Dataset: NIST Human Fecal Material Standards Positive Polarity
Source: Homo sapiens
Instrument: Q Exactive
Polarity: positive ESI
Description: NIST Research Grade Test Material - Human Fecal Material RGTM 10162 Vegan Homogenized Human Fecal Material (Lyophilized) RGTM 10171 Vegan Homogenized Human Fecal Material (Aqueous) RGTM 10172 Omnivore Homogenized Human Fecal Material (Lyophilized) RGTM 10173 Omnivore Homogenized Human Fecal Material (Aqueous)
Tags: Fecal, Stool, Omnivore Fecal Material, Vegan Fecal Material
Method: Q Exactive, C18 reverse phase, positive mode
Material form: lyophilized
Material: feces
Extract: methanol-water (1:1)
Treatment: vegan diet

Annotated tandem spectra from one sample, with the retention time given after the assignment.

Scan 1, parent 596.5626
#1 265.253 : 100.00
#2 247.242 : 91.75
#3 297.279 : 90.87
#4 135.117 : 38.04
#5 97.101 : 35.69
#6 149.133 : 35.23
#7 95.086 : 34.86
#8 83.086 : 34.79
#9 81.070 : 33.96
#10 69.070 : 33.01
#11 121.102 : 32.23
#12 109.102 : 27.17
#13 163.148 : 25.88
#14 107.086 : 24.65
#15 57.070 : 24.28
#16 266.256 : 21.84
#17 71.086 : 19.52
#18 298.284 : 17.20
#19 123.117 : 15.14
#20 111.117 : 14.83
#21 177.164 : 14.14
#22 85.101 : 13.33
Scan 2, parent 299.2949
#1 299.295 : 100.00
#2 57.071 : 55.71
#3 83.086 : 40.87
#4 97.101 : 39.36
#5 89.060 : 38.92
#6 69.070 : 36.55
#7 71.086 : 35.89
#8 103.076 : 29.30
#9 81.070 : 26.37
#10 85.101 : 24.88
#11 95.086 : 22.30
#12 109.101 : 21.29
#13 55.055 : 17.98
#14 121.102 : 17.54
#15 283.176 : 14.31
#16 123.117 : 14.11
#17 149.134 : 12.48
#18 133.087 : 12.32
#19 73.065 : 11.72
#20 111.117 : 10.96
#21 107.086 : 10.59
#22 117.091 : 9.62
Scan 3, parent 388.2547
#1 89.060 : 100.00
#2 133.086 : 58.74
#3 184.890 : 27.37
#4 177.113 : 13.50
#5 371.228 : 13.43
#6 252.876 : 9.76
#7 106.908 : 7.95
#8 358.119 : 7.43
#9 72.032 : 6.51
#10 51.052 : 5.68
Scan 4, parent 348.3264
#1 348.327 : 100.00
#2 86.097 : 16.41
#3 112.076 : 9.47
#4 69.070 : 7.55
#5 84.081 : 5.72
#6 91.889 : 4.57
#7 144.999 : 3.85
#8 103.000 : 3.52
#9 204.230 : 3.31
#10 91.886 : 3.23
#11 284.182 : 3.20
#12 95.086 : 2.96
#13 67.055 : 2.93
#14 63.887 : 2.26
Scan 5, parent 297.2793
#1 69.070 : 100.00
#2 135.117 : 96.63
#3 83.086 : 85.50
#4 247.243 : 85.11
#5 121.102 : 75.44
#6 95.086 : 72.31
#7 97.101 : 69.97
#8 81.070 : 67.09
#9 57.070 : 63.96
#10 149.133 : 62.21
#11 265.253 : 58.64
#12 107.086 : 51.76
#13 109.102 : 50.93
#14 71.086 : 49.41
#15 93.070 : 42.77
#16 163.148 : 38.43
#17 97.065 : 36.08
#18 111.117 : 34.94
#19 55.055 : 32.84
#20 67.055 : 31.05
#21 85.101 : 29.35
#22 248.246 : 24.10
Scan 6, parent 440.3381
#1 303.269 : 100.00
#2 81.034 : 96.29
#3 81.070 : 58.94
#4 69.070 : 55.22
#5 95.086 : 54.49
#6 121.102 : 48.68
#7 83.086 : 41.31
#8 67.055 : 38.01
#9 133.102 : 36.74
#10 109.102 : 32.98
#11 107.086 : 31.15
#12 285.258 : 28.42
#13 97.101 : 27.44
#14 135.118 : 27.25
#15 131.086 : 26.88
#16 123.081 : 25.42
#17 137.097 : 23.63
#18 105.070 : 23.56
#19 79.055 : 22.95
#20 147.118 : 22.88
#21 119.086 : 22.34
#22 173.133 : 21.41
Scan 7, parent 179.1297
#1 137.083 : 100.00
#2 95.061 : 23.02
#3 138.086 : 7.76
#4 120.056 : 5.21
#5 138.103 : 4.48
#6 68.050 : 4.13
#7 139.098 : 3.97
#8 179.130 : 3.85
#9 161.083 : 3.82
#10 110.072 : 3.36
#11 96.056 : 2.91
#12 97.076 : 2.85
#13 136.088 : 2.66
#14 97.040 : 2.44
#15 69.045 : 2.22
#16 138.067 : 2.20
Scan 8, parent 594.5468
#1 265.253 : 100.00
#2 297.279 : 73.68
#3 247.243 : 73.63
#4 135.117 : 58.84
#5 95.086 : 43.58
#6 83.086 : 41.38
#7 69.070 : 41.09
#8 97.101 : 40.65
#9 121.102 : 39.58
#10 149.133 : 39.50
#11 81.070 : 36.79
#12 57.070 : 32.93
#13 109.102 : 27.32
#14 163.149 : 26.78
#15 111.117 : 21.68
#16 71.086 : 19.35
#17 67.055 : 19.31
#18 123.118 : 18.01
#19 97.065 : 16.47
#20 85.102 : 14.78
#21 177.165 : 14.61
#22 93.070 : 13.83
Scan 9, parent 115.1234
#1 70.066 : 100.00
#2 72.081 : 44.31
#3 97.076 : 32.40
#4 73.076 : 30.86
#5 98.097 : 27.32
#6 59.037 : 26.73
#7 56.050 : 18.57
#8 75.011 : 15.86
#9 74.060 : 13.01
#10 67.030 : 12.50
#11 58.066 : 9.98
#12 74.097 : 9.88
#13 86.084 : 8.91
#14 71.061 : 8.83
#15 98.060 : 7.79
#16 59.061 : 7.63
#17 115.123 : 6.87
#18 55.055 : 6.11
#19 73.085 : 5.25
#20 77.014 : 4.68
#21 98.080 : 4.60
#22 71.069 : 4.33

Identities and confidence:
1 (596.5626): Ion C37H74NO4+, likely [M+NH4]+ of C37H70O4; structure open. Likely class: Fatty Acyls. Confidence 0.99. tR 7.91 min.
2 (299.2949): Ion C19H39O2+, likely [M+H]+ of C19H38O2; structure open. tR 7.92 min.
3 (388.2547): [M+NH4]+ of C16H34O9: Octaethylene glycol, OCCOCCOCCOCCOCCOCCOCCOCCO. Likely class: Organooxygen compounds. tR 7.12 min.
Candidates for C16H34O9 [M+NH4]+, with the chance of each: Octaethylene glycol, OCCOCCOCCOCCOCCOCCOCCOCCO 91% | none of these 9%
4 (348.3264): The ion is C23H42NO+. tR 7.45 min.
5 (297.2793): The ion is C19H37O2+. Likely class: Fatty Acyls. tR 7.60 min.
6 (440.3381): Ion C25H46NO5+, likely [M+NH4]+ of C25H42O5; structure open. Likely class: Fatty Acyls. tR 7.08 min.
7 (179.1297): The ion is C9H15N4+. tR 7.07 min.
8 (594.5468): The ion is C37H72NO4+. Likely class: Fatty Acyls. Confidence 1.00. tR 7.74 min.
9 (115.1234): Ion C6H15N2+, likely [M+H]+ of C6H14N2; structure open. Confidence 0.95. tR 8.16 min.
